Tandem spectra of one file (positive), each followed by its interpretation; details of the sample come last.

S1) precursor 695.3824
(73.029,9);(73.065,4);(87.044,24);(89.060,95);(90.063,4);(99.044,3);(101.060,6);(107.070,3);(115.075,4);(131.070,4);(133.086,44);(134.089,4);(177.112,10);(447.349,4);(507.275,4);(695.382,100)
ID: Ion C31H60NaO15+, likely [M+Na]+ of C31H60O15; structure open. This ion alone may not settle the call. RT 4.2 min.
Peak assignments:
  73.029: C3H5O2+
  73.065: C4H9O+
  87.044: C4H7O2+
  89.060: C4H9O2+
  101.060: C5H9O2+
  131.070: C6H11O3+
  177.112: C8H17O4+
  695.382: C31H60NaO15+ (precursor)

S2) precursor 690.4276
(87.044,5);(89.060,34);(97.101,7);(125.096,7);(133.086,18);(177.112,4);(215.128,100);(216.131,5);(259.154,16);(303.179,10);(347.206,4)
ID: Ion C31H64NO15+, likely [M+NH4]+ of C31H60O15; structure open. RT 4.2 min.
Chance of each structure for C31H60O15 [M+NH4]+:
  O=C(O)CCCCCCCC(=O)OCCOCCOCCOCCOCCOCCOCCOCCOCCOCCOCCO (in silico) 0.20
  not listed 0.80
Peak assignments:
  87.044: C4H7O2+
  89.060: C4H9O2+
  97.101: C7H13+
  125.096: C8H13O+
  177.112: C8H17O4+
  215.128: C11H19O4+
  259.154: C13H23O5+
  303.179: C15H27O6+
  347.206: C17H31O7+

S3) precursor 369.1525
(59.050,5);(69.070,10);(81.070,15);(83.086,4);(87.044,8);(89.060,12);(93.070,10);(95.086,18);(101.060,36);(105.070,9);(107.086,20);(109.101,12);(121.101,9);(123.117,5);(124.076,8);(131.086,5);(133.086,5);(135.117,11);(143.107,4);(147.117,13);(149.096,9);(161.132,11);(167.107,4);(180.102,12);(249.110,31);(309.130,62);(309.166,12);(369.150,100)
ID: Ion C16H26NaO8+, likely [M+Na]+ of C16H26O8; structure open. RT 4.2 min.
Peak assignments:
  59.050: C3H7O+
  69.070: C5H9+
  81.070: C6H9+
  83.086: C6H11+
  87.044: C4H7O2+
  89.060: C4H9O2+
  93.070: C7H9+
  95.086: C7H11+
  101.060: C5H9O2+
  105.070: C8H9+
  107.086: C8H11+
  109.101: C8H13+
  121.101: C9H13+
  123.117: C9H15+
  131.086: C10H11+
  135.117: C10H15+
  143.107: C8H15O2+
  147.117: C11H15+
  149.096: C10H13O+
  161.132: C12H17+
  167.107: C10H15O2+
  249.110: C12H18NaO4+
  309.130: C14H22NaO6+ (loss of C2H4O2)
  369.150: C16H26NaO8+ (precursor)

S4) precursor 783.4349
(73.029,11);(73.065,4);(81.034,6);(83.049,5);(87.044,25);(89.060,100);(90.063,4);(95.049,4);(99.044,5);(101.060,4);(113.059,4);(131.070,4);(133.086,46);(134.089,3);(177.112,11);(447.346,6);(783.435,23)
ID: Ion C35H68NaO17+, likely [M+Na]+ of C35H68O17; structure open. This ion alone may not settle the call. RT 4.2 min.
Peak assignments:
  73.029: C3H5O2+
  73.065: C4H9O+
  81.034: C5H5O+
  83.049: C5H7O+
  87.044: C4H7O2+
  89.060: C4H9O2+
  95.049: C6H7O+
  99.044: C5H7O2+
  101.060: C5H9O2+
  177.112: C8H17O4+
  447.346: C26H48NaO4+
  783.435: C35H68NaO17+ (precursor)

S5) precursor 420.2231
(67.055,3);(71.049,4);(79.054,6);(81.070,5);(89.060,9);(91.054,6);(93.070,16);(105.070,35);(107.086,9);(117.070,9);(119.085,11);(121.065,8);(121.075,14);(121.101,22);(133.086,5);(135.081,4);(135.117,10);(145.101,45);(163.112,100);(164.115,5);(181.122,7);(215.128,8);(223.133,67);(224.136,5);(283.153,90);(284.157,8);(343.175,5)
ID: Ion C19H34NO9+, likely [M+NH4]+ of C19H30O9; structure open. RT 4.3 min.
Chance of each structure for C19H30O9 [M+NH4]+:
  CC(=O)OCC(OC(C)=O)C(OC(C)=O)C1OC(C)(C)CC(OC(C)=O)C1C 0.07
  CCC(OC(C)=O)C(C)C1OC(OC(C)=O)(C(=O)OC)CC(OC(C)=O)C1C 0.03
  not listed 0.90
Peak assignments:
  71.049: C4H7O+
  79.054: C6H7+
  81.070: C6H9+
  89.060: C4H9O2+
  91.054: C7H7+
  93.070: C7H9+
  105.070: C8H9+
  107.086: C8H11+
  117.070: C9H9+
  119.085: C9H11+
  121.065: C8H9O+
  121.101: C9H13+
  135.117: C10H15+
  145.101: C11H13+
  163.112: C11H15O+
  181.122: C11H17O2+
  215.128: C11H19O4+
  223.133: C13H19O3+
  283.153: C15H23O5+
  343.175: C17H27O7+ (loss of C2H7NO2)

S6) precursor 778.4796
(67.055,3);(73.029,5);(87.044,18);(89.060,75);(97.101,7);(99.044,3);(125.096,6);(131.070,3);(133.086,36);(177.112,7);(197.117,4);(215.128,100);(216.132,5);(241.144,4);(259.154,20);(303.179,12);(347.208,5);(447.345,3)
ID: Ion C35H72NO17+, likely [M+NH4]+ of C35H68O17; structure open. RT 4.3 min.
Chance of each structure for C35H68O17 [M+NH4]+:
  O=C(O)CCCCCCCC(=O)OCCOCCOCCOCCOCCOCCOCCOCCOCCOCCOCCOCCOCCO (in silico) 0.22
  not listed 0.78
Peak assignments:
  73.029: C3H5O2+
  87.044: C4H7O2+
  89.060: C4H9O2+
  97.101: C7H13+
  125.096: C8H13O+
  177.112: C8H17O4+
  215.128: C11H19O4+
  259.154: C13H23O5+
  303.179: C15H27O6+
  347.208: C17H31O7+

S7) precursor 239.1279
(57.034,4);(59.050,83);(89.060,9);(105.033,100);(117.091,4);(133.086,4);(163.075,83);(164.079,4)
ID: Ion C13H19O4+, likely [M+H]+ of C13H18O4; structure open. RT 4.3 min.
Chance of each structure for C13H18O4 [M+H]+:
  2-[2-(2-methoxyethoxy)ethoxy]-1-phenylethanone, COCCOCCOCC(=O)c1ccccc1 0.14
  1-(2-hydroxypropoxy)propan-2-yl benzoate, CC(O)COCC(C)OC(=O)c1ccccc1 0.09
  not listed 0.77
Peak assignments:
  57.034: C3H5O+
  59.050: C3H7O+
  89.060: C4H9O2+
  105.033: C7H5O+
  163.075: C10H11O2+ (loss of C3H8O2)

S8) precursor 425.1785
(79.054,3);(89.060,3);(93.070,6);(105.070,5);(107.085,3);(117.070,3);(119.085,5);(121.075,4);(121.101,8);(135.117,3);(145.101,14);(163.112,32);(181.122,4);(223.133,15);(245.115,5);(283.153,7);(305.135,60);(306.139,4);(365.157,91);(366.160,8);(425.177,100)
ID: Ion C19H30NaO9+, likely [M+Na]+ of C19H30O9; structure open. RT 4.3 min.
Chance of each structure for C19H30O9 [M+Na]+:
  CCC(OC(C)=O)C(C)C1OC(OC(C)=O)(C(=O)OC)CC(OC(C)=O)C1C 0.07
  CC(=O)OCC(OC(C)=O)C(OC(C)=O)C1OC(C)(C)CC(OC(C)=O)C1C 0.05
  CCC(OC(C)=O)C(OC(C)=O)C1OC(C)(C(=O)OC)CC(OC(C)=O)C1C 0.04
  CCC(OC(C)=O)C(OC(C)=O)C1OC(OC(C)=O)(C(=O)OC)CC(C)C1C 0.04
  not listed 0.80
Peak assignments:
  93.070: C7H9+
  105.070: C8H9+
  119.085: C9H11+
  121.101: C9H13+
  145.101: C11H13+
  163.112: C11H15O+
  181.122: C11H17O2+
  223.133: C13H19O3+
  245.115: C13H18NaO3+
  283.153: C15H23O5+
  305.135: C15H22NaO5+
  365.157: C17H26NaO7+ (loss of C2H4O2)
  425.177: C19H30NaO9+ (precursor)

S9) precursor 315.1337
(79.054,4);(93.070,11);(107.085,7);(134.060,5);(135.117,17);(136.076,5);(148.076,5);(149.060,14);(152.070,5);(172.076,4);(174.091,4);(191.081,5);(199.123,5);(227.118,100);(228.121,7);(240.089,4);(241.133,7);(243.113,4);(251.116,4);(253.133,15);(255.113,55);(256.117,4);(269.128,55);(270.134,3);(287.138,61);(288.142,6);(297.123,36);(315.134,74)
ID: Ion C17H19N2O4+, likely [M+H]+ of C17H18N2O4; structure open. RT 4.3 min.
Chance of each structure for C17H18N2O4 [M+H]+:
  C=CC1=C(C)C(=O)NC1=Cc1[nH]c(C=O)c(CCC(=O)O)c1C 0.14
  C=CC1=C(C)C(=Cc2[nH]c(C=O)c(CCC(=O)O)c2C)NC1=O 0.06
  not listed 0.80
Peak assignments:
  93.070: C7H9+
  107.085: C8H11+
  134.060: C8H8NO+
  135.117: C10H15+
  136.076: C8H10NO+
  148.076: C9H10NO+
  149.060: C9H9O2+
  152.070: C8H10NO2+
  172.076: C11H10NO+
  191.081: C10H11N2O2+
  199.123: C13H15N2+
  227.118: C14H15N2O+ (loss of C3H4O3)
  241.133: C15H17N2O+ (loss of C2H2O3)
  243.113: C14H15N2O2+ (loss of C3H4O2)
  253.133: C16H17N2O+ (loss of CH2O3)
  255.113: C15H15N2O2+ (loss of C2H4O2)
  269.128: C16H17N2O2+ (loss of CH2O2)
  287.138: C16H19N2O3+ (loss of CO)
  297.123: C17H17N2O3+ (loss of H2O)
  315.134: C17H19N2O4+ (precursor)

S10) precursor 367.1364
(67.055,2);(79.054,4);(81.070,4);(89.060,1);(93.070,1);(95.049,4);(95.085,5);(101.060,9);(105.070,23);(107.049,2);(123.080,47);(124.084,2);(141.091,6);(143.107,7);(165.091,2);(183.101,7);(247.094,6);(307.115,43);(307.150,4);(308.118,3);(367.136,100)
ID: Ion C16H24NaO8+, likely [M+Na]+ of C16H24O8; structure open. Likely class: Carboxylic acids and derivatives. RT 4.3 min.
Chance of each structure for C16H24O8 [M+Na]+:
  CC(=O)OC1C(C)C(C)C(OC(C)=O)C(OC(C)=O)C1OC(C)=O 0.25
  [(2R,3S)-2,3,5-triacetyloxyoct-7-enyl] acetate, C=CCC(CC(OC(C)=O)C(COC(C)=O)OC(C)=O)OC(C)=O 0.06
  (2,3,4-triacetyloxy-5-methylcyclohexyl)methyl acetate, CC(=O)OCC1CC(C)C(OC(C)=O)C(OC(C)=O)C1OC(C)=O 0.05
  [(1R,2S,5R,6S)-2,5,6-triacetyloxycyclooctyl] acetate, CC(=O)OC1CCC(OC(C)=O)C(OC(C)=O)CCC1OC(C)=O 0.04
  not listed 0.60
Peak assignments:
  79.054: C6H7+
  81.070: C6H9+
  95.049: C6H7O+
  95.085: C7H11+
  101.060: C5H9O2+
  105.070: C8H9+
  107.049: C7H7O+
  123.080: C8H11O+
  141.091: C8H13O2+
  143.107: C8H15O2+
  165.091: C10H13O2+
  183.101: C10H15O3+
  247.094: C12H16NaO4+
  307.115: C14H20NaO6+ (loss of C2H4O2)
  367.136: C16H24NaO8+ (precursor)

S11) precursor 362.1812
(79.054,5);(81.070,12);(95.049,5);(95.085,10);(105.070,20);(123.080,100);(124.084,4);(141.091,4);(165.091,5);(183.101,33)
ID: Ion C16H28NO8+, likely [M+NH4]+ of C16H24O8; structure open. Likely class: Carboxylic acids and derivatives. RT 4.3 min.
Peak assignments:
  79.054: C6H7+
  81.070: C6H9+
  95.049: C6H7O+
  95.085: C7H11+
  105.070: C8H9+
  123.080: C8H11O+
  141.091: C8H13O2+
  165.091: C10H13O2+
  183.101: C10H15O3+

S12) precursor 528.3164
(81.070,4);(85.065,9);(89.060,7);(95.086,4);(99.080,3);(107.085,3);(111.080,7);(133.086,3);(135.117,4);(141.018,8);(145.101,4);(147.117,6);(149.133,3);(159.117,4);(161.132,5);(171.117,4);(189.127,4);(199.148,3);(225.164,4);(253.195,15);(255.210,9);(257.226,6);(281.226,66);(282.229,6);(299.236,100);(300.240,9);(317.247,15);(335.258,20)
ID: Ion C27H46NO9+, likely [M+NH4]+ of C27H42O9; structure open. Likely class: Steroids and steroid derivatives. RT 4.3 min.
Peak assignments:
  85.065: C5H9O+
  89.060: C4H9O2+
  95.086: C7H11+
  111.080: C7H11O+
  141.018: C6H5O4+
  147.117: C11H15+
  159.117: C12H15+
  161.132: C12H17+
  225.164: C17H21+
  253.195: C19H25+
  255.210: C19H27+
  257.226: C19H29+
  281.226: C21H29+
  299.236: C21H31O+
  317.247: C21H33O2+
  335.258: C21H35O3+

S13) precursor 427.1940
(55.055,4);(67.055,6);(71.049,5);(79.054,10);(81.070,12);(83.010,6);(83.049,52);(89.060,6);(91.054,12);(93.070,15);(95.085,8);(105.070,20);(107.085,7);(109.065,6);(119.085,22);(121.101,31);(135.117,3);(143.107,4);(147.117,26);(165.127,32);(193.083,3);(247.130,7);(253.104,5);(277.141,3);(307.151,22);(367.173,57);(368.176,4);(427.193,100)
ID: Ion C19H32NaO9+, likely [M+Na]+ of C19H32O9; structure open. Likely class: Carboxylic acids and derivatives. RT 4.3 min.
Peak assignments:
  55.055: C4H7+
  67.055: C5H7+
  71.049: C4H7O+
  79.054: C6H7+
  81.070: C6H9+
  83.010: C2H4NaO2+
  83.049: C5H7O+
  89.060: C4H9O2+
  91.054: C7H7+
  93.070: C7H9+
  95.085: C7H11+
  105.070: C8H9+
  107.085: C8H11+
  109.065: C7H9O+
  119.085: C9H11+
  121.101: C9H13+
  135.117: C10H15+
  143.107: C8H15O2+
  147.117: C11H15+
  165.127: C11H17O+
  193.083: C9H14NaO3+
  247.130: C13H20NaO3+
  253.104: C11H18NaO5+
  277.141: C14H22NaO4+
  307.151: C15H24NaO5+
  367.173: C17H28NaO7+ (loss of C2H4O2)
  427.193: C19H32NaO9+ (precursor)

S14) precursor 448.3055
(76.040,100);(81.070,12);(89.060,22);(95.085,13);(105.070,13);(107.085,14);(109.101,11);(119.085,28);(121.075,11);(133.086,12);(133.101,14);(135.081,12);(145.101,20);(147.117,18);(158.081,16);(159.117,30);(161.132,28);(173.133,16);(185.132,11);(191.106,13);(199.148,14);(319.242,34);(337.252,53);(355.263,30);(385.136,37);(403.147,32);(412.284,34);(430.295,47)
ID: Ion C26H42NO5+, likely [M+H]+ of C26H41NO5; structure open. Likely class: Steroids and steroid derivatives. RT 4.3 min.
Chance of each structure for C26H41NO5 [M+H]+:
  7-oxo-glycolithocholate, CC(CCC(=O)NCC(=O)O)C1CCC2C3C(=O)CC4CC(O)CCC4(C)C3CCC12C 0.18
  CC(CCC(=O)NCC(=O)O)C1CCC2C3CC(=O)C4CC(O)CCC4(C)C3CCC12C (in silico) 0.03
  not listed 0.79
Peak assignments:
  76.040: C2H6NO2+
  81.070: C6H9+
  95.085: C7H11+
  105.070: C8H9+
  107.085: C8H11+
  109.101: C8H13+
  119.085: C9H11+
  135.081: C9H11O+
  145.101: C11H13+
  147.117: C11H15+
  158.081: C7H12NO3+
  159.117: C12H15+
  161.132: C12H17+
  173.133: C13H17+
  185.132: C14H17+
  191.106: C12H15O2+
  199.148: C15H19+
  319.242: C24H31+
  337.252: C24H33O+
  355.263: C24H35O2+ (loss of C2H7NO3)
  412.284: C26H38NO3+ (loss of 2 H2O)
  430.295: C26H40NO4+ (loss of H2O)

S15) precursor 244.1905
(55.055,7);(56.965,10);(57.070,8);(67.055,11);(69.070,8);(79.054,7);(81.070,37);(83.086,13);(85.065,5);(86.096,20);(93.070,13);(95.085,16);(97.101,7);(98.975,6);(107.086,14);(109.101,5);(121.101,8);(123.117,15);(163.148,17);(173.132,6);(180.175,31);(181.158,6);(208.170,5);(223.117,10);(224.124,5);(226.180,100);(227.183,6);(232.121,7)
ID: Ion C13H26NO3+, likely [M+H]+ of C13H25NO3; structure open. Likely class: Fatty Acyls. RT 4.4 min.
Chance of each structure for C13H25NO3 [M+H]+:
  13-amino-13-oxotridecanoic acid, NC(=O)CCCCCCCCCCCC(=O)O (in silico) 0.21
  not listed 0.79
Peak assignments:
  55.055: C4H7+
  57.070: C4H9+
  67.055: C5H7+
  69.070: C5H9+
  79.054: C6H7+
  81.070: C6H9+
  83.086: C6H11+
  85.065: C5H9O+
  86.096: C5H12N+
  93.070: C7H9+
  95.085: C7H11+
  97.101: C7H13+
  107.086: C8H11+
  109.101: C8H13+
  121.101: C9H13+
  123.117: C9H15+
  163.148: C12H19+ (loss of CH7NO3)
  173.132: C13H17+ (loss of H9NO3)
  180.175: C12H22N+ (loss of CH2O2 + H2O)
  181.158: C12H21O+ (loss of CH5NO2)
  208.170: C13H22NO+ (loss of 2 H2O)
  226.180: C13H24NO2+ (loss of H2O)

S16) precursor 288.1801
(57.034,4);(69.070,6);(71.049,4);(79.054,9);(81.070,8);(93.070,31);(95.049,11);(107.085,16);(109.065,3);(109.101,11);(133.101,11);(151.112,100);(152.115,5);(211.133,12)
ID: Ion C14H26NO5+, likely [M+NH4]+ of C14H22O5; structure open. RT 4.4 min.
Peak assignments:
  69.070: C5H9+
  71.049: C4H7O+
  79.054: C6H7+
  81.070: C6H9+
  93.070: C7H9+
  95.049: C6H7O+
  107.085: C8H11+
  109.101: C8H13+
  151.112: C10H15O+
  211.133: C12H19O3+ (loss of C2H7NO2)

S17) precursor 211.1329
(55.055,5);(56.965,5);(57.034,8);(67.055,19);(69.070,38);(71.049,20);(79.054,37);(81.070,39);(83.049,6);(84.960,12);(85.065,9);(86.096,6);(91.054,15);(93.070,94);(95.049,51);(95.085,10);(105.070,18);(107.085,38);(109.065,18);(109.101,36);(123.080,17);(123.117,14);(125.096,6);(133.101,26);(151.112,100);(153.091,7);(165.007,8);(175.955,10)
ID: Ion formula C12H19O3+; adduct and structure open. RT 4.4 min.
Peak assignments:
  55.055: C4H7+
  57.034: C3H5O+
  67.055: C5H7+
  69.070: C5H9+
  71.049: C4H7O+
  79.054: C6H7+
  81.070: C6H9+
  83.049: C5H7O+
  85.065: C5H9O+
  91.054: C7H7+
  93.070: C7H9+
  95.049: C6H7O+
  95.085: C7H11+
  105.070: C8H9+
  107.085: C8H11+
  109.065: C7H9O+
  109.101: C8H13+
  123.080: C8H11O+ (loss of C4H8O2)
  123.117: C9H15+ (loss of C3H4O3)
  125.096: C8H13O+ (loss of C4H6O2)
  151.112: C10H15O+ (loss of C2H4O2)
  153.091: C9H13O2+ (loss of C3H6O)

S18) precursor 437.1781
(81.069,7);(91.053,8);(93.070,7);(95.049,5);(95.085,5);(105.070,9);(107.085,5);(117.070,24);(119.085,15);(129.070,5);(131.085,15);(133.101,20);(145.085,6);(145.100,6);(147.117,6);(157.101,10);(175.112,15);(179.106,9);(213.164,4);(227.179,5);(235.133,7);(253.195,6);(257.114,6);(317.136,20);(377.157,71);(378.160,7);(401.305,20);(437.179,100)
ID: Ion C20H30NaO9+, likely [M+Na]+ of C20H30O9; structure open. RT 4.4 min.
Peak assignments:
  81.069: C6H9+
  93.070: C7H9+
  95.049: C6H7O+
  95.085: C7H11+
  105.070: C8H9+
  107.085: C8H11+
  117.070: C9H9+
  119.085: C9H11+
  129.070: C10H9+
  131.085: C10H11+
  147.117: C11H15+
  157.101: C12H13+
  175.112: C12H15O+
  179.106: C11H15O2+
  213.164: C16H21+
  227.179: C17H23+
  235.133: C14H19O3+
  257.114: C14H18NaO3+
  317.136: C16H22NaO5+
  377.157: C18H26NaO7+ (loss of C2H4O2)
  437.179: C20H30NaO9+ (precursor)

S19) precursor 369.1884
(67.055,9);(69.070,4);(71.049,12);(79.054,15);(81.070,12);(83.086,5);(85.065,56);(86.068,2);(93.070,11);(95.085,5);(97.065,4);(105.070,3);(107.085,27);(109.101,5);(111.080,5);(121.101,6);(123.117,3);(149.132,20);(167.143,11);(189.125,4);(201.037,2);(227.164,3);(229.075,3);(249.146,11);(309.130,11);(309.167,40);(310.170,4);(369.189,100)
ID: Ion C17H30NaO7+, likely [M+Na]+ of C17H30O7; structure open. RT 4.4 min.
Peak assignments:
  67.055: C5H7+
  69.070: C5H9+
  71.049: C4H7O+
  79.054: C6H7+
  81.070: C6H9+
  83.086: C6H11+
  85.065: C5H9O+
  93.070: C7H9+
  95.085: C7H11+
  97.065: C6H9O+
  105.070: C8H9+
  107.085: C8H11+
  109.101: C8H13+
  111.080: C7H11O+
  121.101: C9H13+
  123.117: C9H15+
  149.132: C11H17+
  167.143: C11H19O+
  189.125: C11H18NaO+
  227.164: C13H23O3+
  249.146: C13H22NaO3+
  309.130: C14H22NaO6+ (loss of C3H8O)
  309.167: C15H26NaO5+ (loss of C2H4O2)
  369.189: C17H30NaO7+ (precursor)

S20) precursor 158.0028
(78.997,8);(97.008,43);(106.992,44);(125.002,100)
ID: No confident match or formula. RT 4.4 min.

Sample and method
Sample origin: Homo sapiens
MS platform: Q Exactive
Study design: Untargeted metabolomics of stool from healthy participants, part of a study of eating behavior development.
Material: stool
Clinical group: healthy
Method: C18 RP-UHPLC, Q Exactive, positive mode
Extract: ethanol-water (9:1)
Project: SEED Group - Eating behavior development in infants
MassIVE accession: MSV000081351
